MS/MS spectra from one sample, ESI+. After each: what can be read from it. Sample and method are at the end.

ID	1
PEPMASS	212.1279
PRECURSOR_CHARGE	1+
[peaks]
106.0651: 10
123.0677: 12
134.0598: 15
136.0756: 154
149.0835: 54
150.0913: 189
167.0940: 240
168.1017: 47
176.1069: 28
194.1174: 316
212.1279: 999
C11H18NO3+; most likely C11H17NO3 as [M+H]+. No structure assigned. RT 0.6 min.
Peak formulas, by exact mass: 212.1279 = C11H18NO3+ precursor; 194.1174 = C11H16NO2+ (loss of H2O); 176.1069 = C11H14NO+ (loss of 2 H2O); 168.1017 = C9H14NO2+ (loss of C2H4O); 167.0940 = C9H13NO2+•; 150.0913 = C9H12NO+ (loss of C2H6O2); 149.0835 = C9H11NO+•; 136.0756 = C8H10NO+ (loss of C3H8O2); 134.0598 = C8H8NO+ (loss of C3H10O2)
Candidates for C11H17NO3 [M+H]+, with the chance of each: 0.17 5-[bis(2-hydroxyethyl)amino]-2-methylphenol, Cc1ccc(N(CCO)CCO)cc1O; 0.07 Cc1ccc(O)c(N(CCO)CCO)c1 (in silico); 0.03 Cc1ccc(N(CCO)CCO)c(O)c1 (in silico); 0.73 not listed

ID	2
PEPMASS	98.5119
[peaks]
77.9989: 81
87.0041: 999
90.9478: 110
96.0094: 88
Not annotated. RT 0.9 min.

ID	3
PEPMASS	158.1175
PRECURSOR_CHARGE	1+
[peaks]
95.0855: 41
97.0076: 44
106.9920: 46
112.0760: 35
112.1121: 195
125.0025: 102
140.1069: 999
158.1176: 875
C8H16NO2+; most likely C8H15NO2 as [M+H]+. No structure assigned. RT 1.3 min.
Peak formulas, by exact mass: 158.1176 = C8H16NO2+ precursor; 140.1069 = C8H14NO+ (loss of H2O); 112.1121 = C7H14N+ (loss of CH2O2); 95.0855 = C7H11+ (loss of CH5NO2)
Candidates for C8H15NO2 [M+H]+, with the chance of each: 0.25 1-[(2S)-2-hydroxypropyl]piperidin-2-one, CC(O)CN1CCCCC1=O; 0.75 not listed

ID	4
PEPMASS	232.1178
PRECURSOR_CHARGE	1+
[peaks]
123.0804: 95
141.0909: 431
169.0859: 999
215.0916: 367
The ion is C10H18NO5+. RT 1.5 min.
Peak formulas, by exact mass: 215.0916 = C10H15O5+ (loss of NH3); 169.0859 = C9H13O3+ (loss of CH5NO2); 141.0909 = C8H13O2+ (loss of C2H5NO3); 123.0804 = C8H11O+ (loss of C2H7NO4)

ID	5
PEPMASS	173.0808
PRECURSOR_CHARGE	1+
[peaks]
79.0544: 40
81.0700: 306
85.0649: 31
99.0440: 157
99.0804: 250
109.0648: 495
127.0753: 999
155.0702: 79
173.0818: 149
C8H13O4+; most likely C8H12O4 as [M+H]+. No structure assigned. RT 1.6 min.
Peak formulas, by exact mass: 173.0818 = C8H13O4+ precursor; 155.0702 = C8H11O3+ (loss of H2O); 127.0753 = C7H11O2+ (loss of CH2O2); 109.0648 = C7H9O+ (loss of CH2O2 + H2O); 99.0804 = C6H11O+ (loss of C2H2O3); 99.0440 = C5H7O2+ (loss of C3H6O2); 81.0700 = C6H9+ (loss of C2H4O4)

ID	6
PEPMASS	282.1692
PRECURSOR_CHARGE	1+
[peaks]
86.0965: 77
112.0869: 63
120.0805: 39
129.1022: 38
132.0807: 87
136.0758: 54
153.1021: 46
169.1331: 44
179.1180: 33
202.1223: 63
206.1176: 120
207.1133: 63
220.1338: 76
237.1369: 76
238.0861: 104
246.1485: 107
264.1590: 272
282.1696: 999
C15H24NO4+; most likely C15H23NO4 as [M+H]+. No structure assigned. RT 1.9 min.
Peak formulas, by exact mass: 282.1696 = C15H24NO4+ precursor; 264.1590 = C15H22NO3+ (loss of H2O); 246.1485 = C15H20NO2+ (loss of 2 H2O); 237.1369 = C13H19NO3+•; 220.1338 = C13H18NO2+ (loss of C2H6O2); 206.1176 = C12H16NO2+ (loss of C3H8O2); 202.1223 = C13H16NO+ (loss of C2H8O3); 136.0758 = C8H10NO+ (loss of C7H14O3); 132.0807 = C9H10N+ (loss of C6H14O4); 120.0805 = C8H10N+ (loss of C7H14O4); 86.0965 = C5H12N+ (loss of C10H12O4)
Candidates for C15H23NO4 [M+H]+, with the chance of each: 0.47 ethyl 4-[bis(2-hydroxypropyl)amino]benzoate, CCOC(=O)c1ccc(N(CC(C)O)CC(C)O)cc1; 0.04 methyl 4-[4-[bis(2-hydroxyethyl)amino]phenyl]butanoate, COC(=O)CCCc1ccc(N(CCO)CCO)cc1; 0.03 O=C(O)CCCc1ccc(N(CCO)CCCO)cc1 (in silico); 0.46 not listed

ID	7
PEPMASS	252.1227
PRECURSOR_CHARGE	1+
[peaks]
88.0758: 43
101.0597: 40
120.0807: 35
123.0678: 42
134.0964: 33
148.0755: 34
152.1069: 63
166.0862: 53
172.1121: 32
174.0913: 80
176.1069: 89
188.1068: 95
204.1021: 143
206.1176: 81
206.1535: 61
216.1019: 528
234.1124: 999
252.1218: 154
C13H18NO4+; most likely C13H17NO4 as [M+H]+. No structure assigned. RT 2.0 min.
Peak formulas, by exact mass: 252.1218 = C13H18NO4+ precursor; 234.1124 = C13H16NO3+ (loss of H2O); 216.1019 = C13H14NO2+ (loss of 2 H2O); 206.1176 = C12H16NO2+ (loss of CH2O2); 204.1021 = C12H14NO2+ (loss of CH4O2); 188.1068 = C12H14NO+ (loss of CH2O2 + H2O); 176.1069 = C11H14NO+ (loss of C2H4O3); 174.0913 = C11H12NO+ (loss of C2H6O3); 166.0862 = C9H12NO2+ (loss of C4H6O2); 152.1069 = C9H14NO+ (loss of C4H4O3); 101.0597 = C5H9O2+ (loss of C8H9NO2); 88.0758 = C4H10NO+ (loss of C9H8O3)

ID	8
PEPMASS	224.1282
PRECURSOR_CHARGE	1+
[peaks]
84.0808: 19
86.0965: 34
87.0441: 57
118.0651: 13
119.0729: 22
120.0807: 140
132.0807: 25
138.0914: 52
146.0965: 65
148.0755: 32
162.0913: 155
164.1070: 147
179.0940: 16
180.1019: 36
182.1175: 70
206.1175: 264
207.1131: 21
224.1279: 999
The ion is C12H18NO3+. RT 2.0 min.
Peak formulas, by exact mass: 224.1279 = C12H18NO3+ precursor; 206.1175 = C12H16NO2+ (loss of H2O); 182.1175 = C10H16NO2+ (loss of C2H2O); 180.1019 = C10H14NO2+ (loss of C2H4O); 164.1070 = C10H14NO+ (loss of C2H4O2); 162.0913 = C10H12NO+ (loss of C2H6O2); 148.0755 = C9H10NO+ (loss of C3H8O2); 146.0965 = C10H12N+ (loss of C2H6O3); 138.0914 = C8H12NO+ (loss of C4H6O2); 132.0807 = C9H10N+ (loss of C3H8O3); 120.0807 = C8H10N+ (loss of C4H8O3); 118.0651 = C8H8N+ (loss of C4H10O3); 87.0441 = C4H7O2+ (loss of C8H11NO); 86.0965 = C5H12N+ (loss of C7H6O3); 84.0808 = C5H10N+ (loss of C7H8O3)

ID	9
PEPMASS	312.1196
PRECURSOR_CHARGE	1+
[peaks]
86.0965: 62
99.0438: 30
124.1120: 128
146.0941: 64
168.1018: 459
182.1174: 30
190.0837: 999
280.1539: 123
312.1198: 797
C16H19NO4, seen as [M+Na]+; assigned to Benzoylecgonine, CN1C2CCC1C(C(=O)O)C(OC(=O)c1ccccc1)C2. RT 2.0 min.
Peak formulas, by exact mass: 312.1198 = C16H19NNaO4+ precursor; 190.0837 = C9H13NNaO2+ (loss of C7H6O2); 168.1018 = C9H14NO2+ (piece *C1CC2CCC(C1C(=O)O)N2C); 146.0941 = C8H13NNa+ (loss of C8H6O4); 124.1120 = C8H14N+ (loss of C8H5NaO4); 86.0965 = C5H12N+
Candidates for C16H19NO4 [M+Na]+, with the chance of each: 0.91 Benzoylecgonine, CN1C2CCC1C(C(=O)O)C(OC(=O)c1ccccc1)C2; 0.09 not listed

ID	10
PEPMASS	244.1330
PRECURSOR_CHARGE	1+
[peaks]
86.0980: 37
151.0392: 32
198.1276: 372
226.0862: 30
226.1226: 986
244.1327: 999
The ion is C15H18NO2+. RT 2.2 min.
Peak formulas, by exact mass: 244.1327 = C15H18NO2+ precursor; 226.1226 = C15H16NO+ (loss of H2O); 198.1276 = C14H16N+ (loss of CH2O2)

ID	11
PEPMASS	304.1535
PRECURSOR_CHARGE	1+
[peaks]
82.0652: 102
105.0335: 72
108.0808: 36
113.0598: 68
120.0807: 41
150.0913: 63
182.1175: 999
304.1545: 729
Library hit: Cocaine; C17H21NO4; [M+H]+; COC(=O)C1C(OC(=O)c2ccccc2)CC2CCC1N2C. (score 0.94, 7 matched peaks). RT 2.4 min.
Peak formulas, by exact mass: 304.1545 = C17H22NO4+ precursor; 182.1175 = C10H16NO2+ (piece *C1CC2CCC(C1C(=O)OC)N2C); 150.0913 = C9H12NO+ (loss of C8H10O3); 108.0808 = C7H10N+ (loss of C10H12O4); 105.0335 = C7H5O+ benzoyl; 82.0652 = C5H8N+

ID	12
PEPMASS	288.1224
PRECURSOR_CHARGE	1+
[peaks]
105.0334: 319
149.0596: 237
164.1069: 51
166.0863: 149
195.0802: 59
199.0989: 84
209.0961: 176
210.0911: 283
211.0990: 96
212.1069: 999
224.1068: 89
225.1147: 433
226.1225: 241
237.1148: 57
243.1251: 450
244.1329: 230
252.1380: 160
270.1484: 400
The ion is C16H18NO4+. RT 2.5 min.
Peak formulas, by exact mass: 244.1329 = C15H18NO2+ (loss of CO2); 243.1251 = C15H17NO2+•; 226.1225 = C15H16NO+ (loss of CH2O3); 225.1147 = C15H15NO+•; 224.1068 = C15H14NO+ (loss of CH2O2 + H2O); 212.1069 = C14H14NO+ (loss of C2H4O3); 210.0911 = C14H12NO+ (loss of C2H6O3); 209.0961 = C15H13O+ (loss of CH5NO3); 195.0802 = C14H11O+ (loss of C2H7NO3); 166.0863 = C9H12NO2+ (loss of C7H6O2); 164.1069 = C10H14NO+ (loss of C6H4O3); 149.0596 = C9H9O2+ (loss of C7H9NO2); 105.0334 = C7H5O+ (loss of C9H13NO3)

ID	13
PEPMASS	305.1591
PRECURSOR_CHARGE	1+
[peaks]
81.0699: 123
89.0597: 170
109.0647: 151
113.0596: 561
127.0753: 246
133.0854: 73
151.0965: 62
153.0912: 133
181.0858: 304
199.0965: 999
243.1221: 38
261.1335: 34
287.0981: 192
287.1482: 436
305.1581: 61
Ion formula probably C14H25O7+. RT 2.5 min.
Peak formulas, by exact mass: 305.1581 = C14H25O7+ precursor; 287.1482 = C14H23O6+ (loss of H2O); 199.0965 = C10H15O4+ (loss of C4H10O3); 153.0912 = C9H13O2+ (loss of C5H12O5); 151.0965 = C6H15O4+ (loss of C8H10O3); 133.0854 = C6H13O3+ (loss of C8H12O4); 127.0753 = C7H11O2+ (loss of C7H14O5); 113.0596 = C6H9O2+ (loss of C8H16O5); 109.0647 = C7H9O+ (loss of C7H16O6); 89.0597 = C4H9O2+; 81.0699 = C6H9+

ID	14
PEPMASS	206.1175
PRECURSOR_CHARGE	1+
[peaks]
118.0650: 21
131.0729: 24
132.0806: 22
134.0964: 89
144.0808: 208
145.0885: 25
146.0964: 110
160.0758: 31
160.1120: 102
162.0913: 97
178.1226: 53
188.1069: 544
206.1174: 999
The ion is C12H16NO2+. RT 2.6 min.
Peak formulas, by exact mass: 206.1174 = C12H16NO2+ precursor; 188.1069 = C12H14NO+ (loss of H2O); 178.1226 = C11H16NO+ (loss of CO); 162.0913 = C10H12NO+ (loss of C2H4O); 160.1120 = C11H14N+ (loss of CH2O2); 160.0758 = C10H10NO+ (loss of C2H6O); 146.0964 = C10H12N+ (loss of C2H4O2); 144.0808 = C10H10N+ (loss of C2H6O2); 134.0964 = C9H12N+ (loss of C3H4O2); 132.0806 = C9H10N+ (loss of C3H6O2)

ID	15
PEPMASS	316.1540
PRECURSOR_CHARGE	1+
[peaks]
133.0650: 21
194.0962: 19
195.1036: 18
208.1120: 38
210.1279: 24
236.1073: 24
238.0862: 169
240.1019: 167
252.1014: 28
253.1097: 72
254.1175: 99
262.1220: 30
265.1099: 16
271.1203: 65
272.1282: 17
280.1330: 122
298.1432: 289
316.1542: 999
C18H22NO4+; most likely C18H21NO4 as [M+H]+. No structure assigned. RT 2.6 min.
Peak formulas, by exact mass: 316.1542 = C18H22NO4+ precursor; 298.1432 = C18H20NO3+ (loss of H2O); 280.1330 = C18H18NO2+ (loss of 2 H2O); 272.1282 = C16H18NO3+ (loss of C2H4O); 271.1203 = C16H17NO3+•; 262.1220 = C18H16NO+ (loss of 3 H2O); 254.1175 = C16H16NO2+ (loss of C2H6O2); 253.1097 = C16H15NO2+•; 252.1014 = C16H14NO2+ (loss of C2H8O2); 240.1019 = C15H14NO2+ (loss of C3H8O2); 238.0862 = C15H12NO2+ (loss of C3H10O2); 236.1073 = C16H14NO+ (loss of C2H8O3); 210.1279 = C15H16N+ (loss of C3H6O4); 208.1120 = C15H14N+ (loss of C3H8O4); 194.0962 = C14H12N+ (loss of C4H10O4); 133.0650 = C9H9O+ (loss of C9H13NO3)

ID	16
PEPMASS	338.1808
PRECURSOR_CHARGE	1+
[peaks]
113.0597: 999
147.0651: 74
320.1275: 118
C14H28NO8+; most likely C14H24O8 as [M+NH4]+. No structure assigned. RT 2.6 min.
Peak formulas, by exact mass: 147.0651 = C6H11O4+ (loss of C8H17NO4); 113.0597 = C6H9O2+

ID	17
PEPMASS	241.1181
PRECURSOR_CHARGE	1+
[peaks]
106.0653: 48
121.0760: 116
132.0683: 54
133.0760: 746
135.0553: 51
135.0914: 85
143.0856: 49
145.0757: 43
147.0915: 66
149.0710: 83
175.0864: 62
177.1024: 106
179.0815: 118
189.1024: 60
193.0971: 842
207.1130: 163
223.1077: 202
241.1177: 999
C11H17N2O4+; most likely C11H16N2O4 as [M+H]+. No structure assigned. Class: Benzene and substituted derivatives. RT 2.6 min.
Peak formulas, by exact mass: 241.1177 = C11H17N2O4+ precursor; 223.1077 = C11H15N2O3+ (loss of H2O); 193.0971 = C10H13N2O2+ (loss of CH4O2); 179.0815 = C9H11N2O2+ (loss of C2H6O2); 177.1024 = C10H13N2O+ (loss of CH2O2 + H2O); 175.0864 = C10H11N2O+ (loss of CH6O3); 149.0710 = C8H9N2O+ (loss of C3H8O3); 147.0915 = C9H11N2+ (loss of C2H6O4); 145.0757 = C9H9N2+ (loss of C2H8O4); 135.0914 = C8H11N2+ (loss of C3H6O4); 135.0553 = C7H7N2O+ (loss of C4H10O3); 133.0760 = C8H9N2+ (loss of C3H8O4); 121.0760 = C7H9N2+ (loss of C4H8O4); 106.0653 = C7H8N+ (loss of C4H9NO4)
Candidates for C11H16N2O4 [M+H]+, with the chance of each: 0.30 2-[N-(2-hydroxyethyl)-4-methyl-2-nitroanilino]ethanol, Cc1ccc(N(CCO)CCO)c([N+](=O)[O-])c1; 0.20 2-[N-(2-hydroxyethyl)-5-methyl-2-nitroanilino]ethanol, Cc1ccc([N+](=O)[O-])c(N(CCO)CCO)c1; 0.11 2-[N-(2-hydroxyethyl)-2-methyl-6-nitroanilino]ethanol, Cc1cccc([N+](=O)[O-])c1N(CCO)CCO; 0.03 2-[N-(2-hydroxyethyl)-3-methyl-2-nitroanilino]ethanol, Cc1cccc(N(CCO)CCO)c1[N+](=O)[O-]; 0.36 not listed

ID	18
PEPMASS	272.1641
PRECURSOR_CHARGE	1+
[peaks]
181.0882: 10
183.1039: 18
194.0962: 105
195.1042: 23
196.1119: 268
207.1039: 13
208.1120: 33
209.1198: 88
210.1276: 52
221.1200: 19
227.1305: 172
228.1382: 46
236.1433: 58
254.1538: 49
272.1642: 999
C17H22NO2+; most likely C17H21NO2 as [M+H]+. No structure assigned. RT 2.6 min.
Peak formulas, by exact mass: 272.1642 = C17H22NO2+ precursor; 254.1538 = C17H20NO+ (loss of H2O); 236.1433 = C17H18N+ (loss of 2 H2O); 228.1382 = C15H18NO+ (loss of C2H4O); 227.1305 = C15H17NO+•; 210.1276 = C15H16N+ (loss of C2H6O2); 209.1198 = C15H15N+•; 208.1120 = C15H14N+ (loss of C2H8O2); 196.1119 = C14H14N+ (loss of C3H8O2); 194.0962 = C14H12N+ (loss of C3H10O2)

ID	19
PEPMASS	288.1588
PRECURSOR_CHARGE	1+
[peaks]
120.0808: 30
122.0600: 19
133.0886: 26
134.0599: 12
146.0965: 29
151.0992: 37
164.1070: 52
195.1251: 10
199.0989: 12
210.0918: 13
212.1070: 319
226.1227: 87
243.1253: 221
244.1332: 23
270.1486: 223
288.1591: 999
C17H22NO3+; most likely C17H21NO3 as [M+H]+. No structure assigned. RT 2.6 min.
Peak formulas, by exact mass: 288.1591 = C17H22NO3+ precursor; 270.1486 = C17H20NO2+ (loss of H2O); 244.1332 = C15H18NO2+ (loss of C2H4O); 243.1253 = C15H17NO2+•; 226.1227 = C15H16NO+ (loss of C2H6O2); 212.1070 = C14H14NO+ (loss of C3H8O2); 210.0918 = C14H12NO+ (loss of C3H10O2); 164.1070 = C10H14NO+ (loss of C7H8O2); 151.0992 = C9H13NO+•; 146.0965 = C10H12N+ (loss of C7H10O3); 122.0600 = C7H8NO+ (loss of C10H14O2); 120.0808 = C8H10N+ (loss of C9H12O3)

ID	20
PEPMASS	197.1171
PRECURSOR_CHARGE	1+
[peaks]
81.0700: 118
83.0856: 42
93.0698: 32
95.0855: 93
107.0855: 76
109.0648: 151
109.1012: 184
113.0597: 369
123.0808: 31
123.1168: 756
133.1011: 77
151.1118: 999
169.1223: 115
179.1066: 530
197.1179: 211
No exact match. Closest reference: Terrein, CCCC1CC(=O)C(=O)C1=O ([M+H]+ 155.0703), shifted by +42.0470 (+C3H6). So [M+H]+ of C11H16O3. The scaffold is a hypothesis. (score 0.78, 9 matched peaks). RT 2.7 min.
Peak formulas, by exact mass: 197.1179 = C11H17O3+ precursor; 179.1066 = C11H15O2+ (loss of H2O); 169.1223 = C10H17O2+ (loss of CO); 151.1118 = C10H15O+ (loss of CH2O2); 133.1011 = C10H13+ (loss of CH2O2 + H2O); 123.1168 = C9H15+ (loss of C2H2O3); 109.0648 = C7H9O+ (loss of C4H8O2); 93.0698 = C7H9+ (loss of C4H8O3); 81.0700 = C6H9+ (loss of C5H8O3)

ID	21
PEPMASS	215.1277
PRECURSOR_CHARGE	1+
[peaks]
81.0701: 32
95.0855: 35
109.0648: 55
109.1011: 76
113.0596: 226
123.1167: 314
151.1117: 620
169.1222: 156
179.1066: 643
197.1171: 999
C11H19O4+; most likely C11H18O4 as [M+H]+. No structure assigned. RT 2.7 min.
Peak formulas, by exact mass: 197.1171 = C11H17O3+ (loss of H2O); 179.1066 = C11H15O2+ (loss of 2 H2O); 169.1222 = C10H17O2+ (loss of CH2O2); 151.1117 = C10H15O+ (loss of CH2O2 + H2O); 123.1167 = C9H15+ (loss of C2H4O4); 113.0596 = C6H9O2+ (loss of C5H10O2); 109.1011 = C8H13+ (loss of C3H6O4); 109.0648 = C7H9O+ (loss of C4H10O3)

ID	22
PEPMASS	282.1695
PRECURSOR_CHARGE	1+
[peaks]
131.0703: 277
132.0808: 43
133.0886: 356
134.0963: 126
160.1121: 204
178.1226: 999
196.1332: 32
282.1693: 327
The ion is C15H24NO4+. RT 2.7 min.
Peak formulas, by exact mass: 282.1693 = C15H24NO4+ precursor; 178.1226 = C11H16NO+ (loss of C4H8O3); 160.1121 = C11H14N+ (loss of C4H10O4); 134.0963 = C9H12N+ (loss of C6H12O4); 132.0808 = C9H10N+ (loss of C6H14O4); 131.0703 = C6H11O3+ (loss of C9H13NO)

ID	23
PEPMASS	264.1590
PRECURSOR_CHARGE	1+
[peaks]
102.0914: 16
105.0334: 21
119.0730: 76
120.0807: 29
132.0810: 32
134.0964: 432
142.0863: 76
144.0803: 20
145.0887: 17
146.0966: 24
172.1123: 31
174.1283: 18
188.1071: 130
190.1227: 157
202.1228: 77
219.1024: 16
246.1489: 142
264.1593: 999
The ion is C15H22NO3+. RT 2.7 min.
Peak formulas, by exact mass: 264.1593 = C15H22NO3+ precursor; 246.1489 = C15H20NO2+ (loss of H2O); 202.1228 = C13H16NO+ (loss of C2H6O2); 190.1227 = C12H16NO+ (loss of C3H6O2); 188.1071 = C12H14NO+ (loss of C3H8O2); 174.1283 = C12H16N+ (loss of C3H6O3); 172.1123 = C12H14N+ (loss of C3H8O3); 146.0966 = C10H12N+ (loss of C5H10O3); 144.0803 = C10H10N+ (loss of C5H12O3); 142.0863 = C7H12NO2+ (loss of C8H10O); 134.0964 = C9H12N+ (loss of C6H10O3); 132.0810 = C9H10N+ (loss of C6H12O3); 120.0807 = C8H10N+ (loss of C7H12O3); 119.0730 = C8H9N+•; 105.0334 = C7H5O+ (loss of C8H17NO2)

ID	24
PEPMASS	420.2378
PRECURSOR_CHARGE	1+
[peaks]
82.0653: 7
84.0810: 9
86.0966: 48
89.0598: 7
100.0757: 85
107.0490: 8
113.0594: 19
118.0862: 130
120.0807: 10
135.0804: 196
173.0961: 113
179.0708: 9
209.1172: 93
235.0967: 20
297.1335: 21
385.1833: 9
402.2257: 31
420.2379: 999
C23H34NO6+; most likely C23H33NO6 as [M+H]+. No structure assigned. RT 2.7 min.
Peak formulas, by exact mass: 420.2379 = C23H34NO6+ precursor; 402.2257 = C23H32NO5+ (loss of H2O); 297.1335 = C15H21O6+ (loss of C8H13N); 235.0967 = C13H15O4+ (loss of C10H19NO2); 209.1172 = C12H17O3+; 179.0708 = C10H11O3+; 173.0961 = C12H13O+; 135.0804 = C9H11O+; 120.0807 = C8H10N+; 118.0862 = C5H12NO2+; 113.0594 = C6H9O2+; 107.0490 = C7H7O+; 100.0757 = C5H10NO+; 86.0966 = C5H12N+; 84.0810 = C5H10N+
Candidates for C23H33NO6 [M+H]+, with the chance of each: 0.11 CC(C)(c1ccc(OCC(O)CO)cc1)c1ccc(OCC(O)CNCCO)cc1 (in silico); 0.89 not listed

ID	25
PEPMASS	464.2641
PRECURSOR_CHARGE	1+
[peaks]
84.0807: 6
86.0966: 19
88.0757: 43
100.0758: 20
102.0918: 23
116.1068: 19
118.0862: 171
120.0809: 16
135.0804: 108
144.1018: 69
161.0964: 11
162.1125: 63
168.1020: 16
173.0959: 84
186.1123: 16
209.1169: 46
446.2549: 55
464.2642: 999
C25H38NO7+; most likely C25H37NO7 as [M+H]+. No structure assigned. RT 2.7 min.
Peak formulas, by exact mass: 464.2642 = C25H38NO7+ precursor; 446.2549 = C25H36NO6+ (loss of H2O); 209.1169 = C12H17O3+; 186.1123 = C9H16NO3+; 173.0959 = C12H13O+; 168.1020 = C9H14NO2+; 162.1125 = C7H16NO3+; 161.0964 = C11H13O+; 144.1018 = C7H14NO2+; 135.0804 = C9H11O+; 120.0809 = C8H10N+; 118.0862 = C5H12NO2+; 116.1068 = C6H14NO+; 102.0918 = C5H12NO+; 100.0758 = C5H10NO+; 88.0757 = C4H10NO+; 86.0966 = C5H12N+
Candidates for C25H37NO7 [M+H]+, with the chance of each: 0.13 CC(C)(c1ccc(OCC(O)CO)cc1)c1ccc(OCC(O)CN(CCO)CCO)cc1 (in silico); 0.87 not listed

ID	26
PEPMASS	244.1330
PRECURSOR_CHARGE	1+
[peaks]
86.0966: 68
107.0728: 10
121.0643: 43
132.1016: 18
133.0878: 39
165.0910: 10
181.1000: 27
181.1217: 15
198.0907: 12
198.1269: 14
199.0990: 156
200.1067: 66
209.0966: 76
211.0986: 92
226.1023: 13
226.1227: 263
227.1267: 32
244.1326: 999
C15H18NO2+; most likely C15H17NO2 as [M+H]+. No structure assigned. RT 2.8 min.
Peak formulas, by exact mass: 244.1326 = C15H18NO2+ precursor; 226.1227 = C15H16NO+ (loss of H2O); 211.0986 = C14H13NO+•; 209.0966 = C15H13O+ (loss of H2O + NH3); 200.1067 = C13H14NO+ (loss of C2H4O); 199.0990 = C13H13NO+•; 198.1269 = C14H16N+ (loss of CH2O2); 198.0907 = C13H12NO+ (loss of C2H6O); 121.0643 = C8H9O+ (loss of C7H9NO); 86.0966 = C5H12N+ (loss of C10H6O2)

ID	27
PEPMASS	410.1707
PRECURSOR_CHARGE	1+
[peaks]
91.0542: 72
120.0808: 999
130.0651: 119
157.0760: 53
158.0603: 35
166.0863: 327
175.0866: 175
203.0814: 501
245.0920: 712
C22H24N3O5+; most likely C22H23N3O5 as [M+H]+. No structure assigned. Class: Carboxylic acids and derivatives. RT 2.8 min.
Peak formulas, by exact mass: 245.0920 = C13H13N2O3+ (loss of C9H11NO2); 203.0814 = C11H11N2O2+; 175.0866 = C10H11N2O+; 166.0863 = C9H12NO2+; 157.0760 = C10H9N2+; 130.0651 = C9H8N+; 120.0808 = C8H10N+; 91.0542 = C7H7+
Candidates for C22H23N3O5 [M+H]+, with the chance of each: 0.17 O=C(CC1NC(=O)C(Cc2ccccc2)NC1=O)NC(Cc1ccccc1)C(=O)O (in silico); 0.83 not listed

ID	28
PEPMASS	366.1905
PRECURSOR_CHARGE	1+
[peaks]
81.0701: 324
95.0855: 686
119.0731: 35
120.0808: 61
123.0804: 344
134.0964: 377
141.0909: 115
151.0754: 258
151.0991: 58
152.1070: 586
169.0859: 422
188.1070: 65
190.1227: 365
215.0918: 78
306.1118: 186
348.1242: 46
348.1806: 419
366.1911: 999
C19H28NO6+; most likely C19H27NO6 as [M+H]+. No structure assigned. RT 2.8 min.
Peak formulas, by exact mass: 366.1911 = C19H28NO6+ precursor; 348.1806 = C19H26NO5+ (loss of H2O); 215.0918 = C10H15O5+ (loss of C9H13NO); 190.1227 = C12H16NO+ (loss of C7H12O5); 188.1070 = C12H14NO+ (loss of C7H14O5); 169.0859 = C9H13O3+ (loss of C10H15NO3); 152.1070 = C9H14NO+; 151.0754 = C9H11O2+; 141.0909 = C8H13O2+; 134.0964 = C9H12N+; 123.0804 = C8H11O+; 120.0808 = C8H10N+; 95.0855 = C7H11+; 81.0701 = C6H9+

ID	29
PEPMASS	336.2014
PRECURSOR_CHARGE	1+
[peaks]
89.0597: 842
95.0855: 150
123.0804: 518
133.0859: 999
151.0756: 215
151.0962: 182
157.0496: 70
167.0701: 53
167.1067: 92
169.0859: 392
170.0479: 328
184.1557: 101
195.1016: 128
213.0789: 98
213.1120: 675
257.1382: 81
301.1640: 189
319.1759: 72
C15H30NO7+; most likely C15H26O7 as [M+NH4]+. No structure assigned. RT 2.9 min.
Peak formulas, by exact mass: 319.1759 = C15H27O7+ (loss of NH3); 301.1640 = C15H25O6+ (loss of H2O + NH3); 257.1382 = C13H21O5+ (loss of C2H9NO2); 169.0859 = C9H13O3+ (loss of C6H17NO4); 167.1067 = C10H15O2+ (loss of C5H15NO5); 167.0701 = C9H11O3+ (loss of C6H19NO4); 157.0496 = C7H9O4+ (loss of C8H21NO3); 151.0962 = C6H15O4+ (loss of C9H15NO3); 151.0756 = C9H11O2+ (loss of C6H19NO5); 133.0859 = C6H13O3+; 123.0804 = C8H11O+; 95.0855 = C7H11+; 89.0597 = C4H9O2+

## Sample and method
Organism or sample type: Homo sapiens
Mass spectrometer: Q Exactive
Study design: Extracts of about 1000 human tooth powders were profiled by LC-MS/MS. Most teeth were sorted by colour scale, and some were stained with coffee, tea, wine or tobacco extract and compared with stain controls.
Extract: methanol-water (1:1)
Material: tooth powder
Clinical group: no disease reported
Method: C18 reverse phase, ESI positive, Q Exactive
Title: phase2 1000 teeth
MassIVE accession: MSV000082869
